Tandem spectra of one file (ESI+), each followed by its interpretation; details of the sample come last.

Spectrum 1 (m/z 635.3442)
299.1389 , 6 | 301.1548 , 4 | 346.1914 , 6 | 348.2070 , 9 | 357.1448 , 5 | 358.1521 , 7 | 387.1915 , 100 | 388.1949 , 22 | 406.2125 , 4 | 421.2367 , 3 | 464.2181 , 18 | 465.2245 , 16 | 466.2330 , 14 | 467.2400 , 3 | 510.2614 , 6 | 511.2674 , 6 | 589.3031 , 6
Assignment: Unassigned. Retention 208 s.

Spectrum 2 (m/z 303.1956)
81.0701 , 19 C6H9+ | 95.0856 , 10 C7H11+ | 97.0649 , 7 C6H9O+ | 117.0701 , 30 C9H9+ | 124.0760 , 16 | 143.0859 , 13 C11H11+ | 157.1013 , 8 C12H13+ | 159.1169 , 22 C12H15+ | 161.1325 , 8 C12H17+ | 180.1022 , 94 | 197.1331 , 10 C15H17+ | 199.1487 , 31 C15H19+ | 211.1484 , 7 C16H19+ | 227.1431 , 26 C16H19O+ | 239.1795 , 47 C18H23+ | 240.1828 , 11 | 245.1536 , 10 C16H21O2+ | 257.1900 , 100 C18H25O+ | 258.1935 , 25 | 285.1850 , 51 C19H25O2+ | 286.1881 , 11 | 303.1955 , 42 C19H27O3+ (precursor)
Assignment: The ion is C19H27O3+. (p = 1.00). Retention 214 s.

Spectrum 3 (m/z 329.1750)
67.0546 , 10 C5H7+ | 79.0544 , 12 C6H7+ | 81.0700 , 14 C6H9+ | 86.0965 , 9 | 91.0543 , 11 C7H7+ | 93.0699 , 20 C7H9+ | 95.0857 , 13 C7H11+ | 105.0701 , 15 C8H9+ | 107.0857 , 9 C8H11+ | 109.1015 , 8 C8H13+ | 119.0856 , 9 C9H11+ | 121.1014 , 13 C9H13+ | 131.0859 , 9 C10H11+ | 133.0649 , 17 C9H9O+ | 136.0397 , 33 | 137.0603 , 9 C8H9O2+ | 145.1015 , 16 C11H13+ | 147.0444 , 20 C9H7O2+ | 205.0499 , 100 C11H9O4+ | 206.0533 , 17 | 293.1535 , 12 C20H21O2+ | 329.1749 , 72 C20H25O4+ (precursor)
Assignment: The ion is C20H25O4+. (p = 0.96). Retention 215 s.

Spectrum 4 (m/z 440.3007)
70.0655 , 16 | 81.0337 , 16 C5H5O+ | 81.0700 , 15 C6H9+ | 93.0700 , 14 C7H9+ | 101.0599 , 12 C5H9O2+ | 124.0761 , 22 | 133.1016 , 12 C10H13+ | 138.0919 , 39 | 166.0866 , 18 C9H12NO2+ | 243.1377 , 15 | 287.1393 , 17 | 299.1392 , 14 | 301.1546 , 23 | 305.1500 , 41 | 309.1851 , 13 C21H25O2+ | 333.2216 , 32 | 351.2318 , 67 C24H31O2+ | 352.2355 , 14 | 369.2429 , 100 C24H33O3+ | 370.2464 , 27 | 387.2525 , 43 C24H35O4+ | 407.2794 , 14
Assignment: The ion is C24H42NO6+. Likely class: Steroids and steroid derivatives. (p = 0.92). Retention 215 s.

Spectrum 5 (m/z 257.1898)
67.0546 , 15 C5H7+ | 81.0701 , 31 C6H9+ | 95.0857 , 27 C7H11+ | 97.0648 , 28 C6H9O+ | 105.0700 , 15 C8H9+ | 107.0856 , 18 C8H11+ | 111.0806 , 16 C7H11O+ | 119.0859 , 13 C9H11+ | 121.1015 , 16 C9H13+ | 123.0808 , 12 C8H11O+ | 133.1015 , 13 C10H13+ | 135.1171 , 14 C10H15+ | 141.0703 , 11 C11H9+ | 143.0859 , 16 C11H11+ | 159.1169 , 57 C12H15+ | 161.1328 , 19 C12H17+ | 183.1174 , 17 C14H15+ | 191.0344 , 32 | 197.1334 , 23 C15H17+ | 199.1486 , 26 C15H19+ | 239.1794 , 53 C18H23+ | 257.1900 , 100 C18H25O+ (precursor)
Assignment: The ion is C18H25O+. (p = 1.00) Co-elutes with scan 2, which gives this ion as a fragment: possibly formed in the source. Retention 215 s.

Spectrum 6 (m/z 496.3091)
70.0654 , 19 C4H8N+ | 81.0701 , 4 C6H9+ | 95.0855 , 5 C7H11+ | 105.0701 , 3 | 107.0856 , 4 | 114.0916 , 7 C6H12NO+ | 124.1124 , 5 C8H14N+ | 126.1278 , 6 C8H16N+ | 145.1015 , 3 | 147.1172 , 4 | 161.1325 , 25 C12H17+ | 166.0864 , 4 | 255.2108 , 19 C19H27+ | 256.2139 , 4 | 353.1776 , 6 C19H29O4S+ | 380.3314 , 14 | 381.3347 , 6 | 398.3418 , 100 C27H44NO+ | 399.3452 , 36 | 416.3523 , 49 C27H46NO2+ | 417.3559 , 17 | 496.3092 , 65 C27H46NO5S+ (precursor)
Assignment: C27H46NO5S+; most likely C27H45NO5S as [M+H]+. No structure assigned. Likely class: Steroids and steroid derivatives. (p = 0.97). Retention 219 s.
Ranked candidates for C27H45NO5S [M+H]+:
CC1CCC2(NC1)OC1CC3C4CCC5CC(OS(=O)(=O)O)CCC5(C)C4CCC3(C)C1C2C (in silico): 19%
something else: 81%

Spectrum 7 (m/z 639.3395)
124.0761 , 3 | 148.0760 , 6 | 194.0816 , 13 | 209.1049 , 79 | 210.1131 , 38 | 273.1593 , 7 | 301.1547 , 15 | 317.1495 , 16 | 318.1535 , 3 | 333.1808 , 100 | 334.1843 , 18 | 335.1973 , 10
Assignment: No confident match or formula. Retention 219 s.

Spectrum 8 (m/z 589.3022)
121.0888 , 6 | 211.1233 , 8 C14H15N2+ | 297.1235 , 14 C17H17N2O3+ | 299.1391 , 88 C17H19N2O3+ | 301.1548 , 16 C17H21N2O3+ | 333.1836 , 50 C21H23N3O+• | 334.1872 , 12 | 343.1653 , 58 C19H23N2O4+ | 346.1914 , 100 C22H24N3O+ | 347.1950 , 25 | 348.2072 , 78 C22H26N3O+ | 349.2104 , 18 | 392.1971 , 20 C23H26N3O3+ | 405.2045 , 14 C24H27N3O3+• | 406.2122 , 41 C24H28N3O3+ | 407.2160 , 11 | 421.2360 , 17 C25H31N3O3+• | 447.2149 , 7 | 464.2180 , 95 C26H30N3O5+ | 465.2238 , 62 | 466.2327 , 42 | 589.3019 , 16 C33H41N4O6+ (precursor)
Assignment: C33H41N4O6+; most likely C33H40N4O6 as [M+H]+. No structure assigned. Likely class: Tetrapyrroles and derivatives. (p = 0.97). Retention 222 s.

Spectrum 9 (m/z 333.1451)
81.0701 , 22 C6H9+ | 95.0856 , 19 C7H11+ | 97.0649 , 15 C6H9O+ | 107.0857 , 9 C8H11+ | 109.1014 , 14 C8H13+ | 124.0758 , 12 C7H10NO+ | 194.0817 , 18 C10H12NO3+ | 209.1051 , 40 C11H15NO3+• | 210.1130 , 27 C11H16NO3+ | 229.1336 , 59 C14H17N2O+ | 255.1132 , 15 C15H15N2O2+ | 263.1636 , 17 | 271.1442 , 100 C16H19N2O2+ | 272.1475 , 21 | 273.1234 , 97 C15H17N2O3+ | 274.1273 , 13 | 279.2317 , 17 | 289.1546 , 51 C16H21N2O3+ | 290.1580 , 10 | 299.1855 , 9 | 301.1554 , 12 | 315.1343 , 11 C17H19N2O4+
Assignment: C17H21N2O5+; most likely C17H20N2O5 as [M+H]+. No structure assigned. (p = 0.94). Retention 224 s.
Ranked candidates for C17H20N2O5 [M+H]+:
CCC1=C(C)C(=O)NC1=Cc1[nH]c(C(=O)O)c(CCC(=O)O)c1C: 11%
something else: 89%

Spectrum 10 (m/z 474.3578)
81.0701 , 4 | 91.8893 , 4 | 95.0854 , 4 | 107.0856 , 4 C8H11+ | 109.1013 , 4 C8H13+ | 114.0916 , 68 C6H12NO+ | 115.0949 , 4 | 133.1013 , 3 | 147.1171 , 4 C11H15+ | 149.1329 , 3 | 161.1326 , 37 C12H17+ | 162.1359 , 5 | 179.1068 , 3 | 186.1492 , 8 C10H20NO2+ | 253.1952 , 12 C19H25+ | 254.1985 , 3 | 271.2056 , 12 C19H27O+ | 289.2162 , 100 C19H29O2+ | 290.2197 , 23 | 474.3569 , 8 C29H48NO4+ (precursor)
Assignment: The ion is C29H48NO4+. Likely class: Steroids and steroid derivatives. (p = 0.99). Retention 227 s.

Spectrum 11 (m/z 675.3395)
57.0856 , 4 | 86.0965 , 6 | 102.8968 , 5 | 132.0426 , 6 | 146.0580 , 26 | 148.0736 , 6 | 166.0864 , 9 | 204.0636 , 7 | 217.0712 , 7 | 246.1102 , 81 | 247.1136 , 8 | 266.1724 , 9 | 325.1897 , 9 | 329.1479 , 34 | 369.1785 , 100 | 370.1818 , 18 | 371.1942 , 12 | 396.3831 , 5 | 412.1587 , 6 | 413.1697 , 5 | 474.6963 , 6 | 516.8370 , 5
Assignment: Not annotated. Retention 229 s.

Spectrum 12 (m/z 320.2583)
55.0547 , 2 C4H7+ | 69.0702 , 3 C5H9+ | 80.0496 , 30 C5H6N+ | 81.0700 , 3 C6H9+ | 83.0856 , 4 C6H11+ | 85.0649 , 2 C5H9O+ | 93.0700 , 4 C7H9+ | 95.0855 , 5 C7H11+ | 97.1013 , 2 C7H13+ | 107.0855 , 2 C8H11+ | 109.1013 , 3 C8H13+ | 119.0857 , 2 C9H11+ | 137.0964 , 2 C9H13O+ | 147.0804 , 2 C10H11O+ | 150.0916 , 2 C9H12NO+ | 161.0961 , 2 C11H13O+ | 163.0751 , 2 C10H11O2+ | 165.0911 , 7 C10H13O2+ | 175.1120 , 2 C12H15O+ | 285.1848 , 2 | 302.1575 , 2 | 320.2585 , 100 C20H34NO2+ (precursor)
Assignment: The ion is C20H34NO2+. (p = 0.99). Retention 241 s.

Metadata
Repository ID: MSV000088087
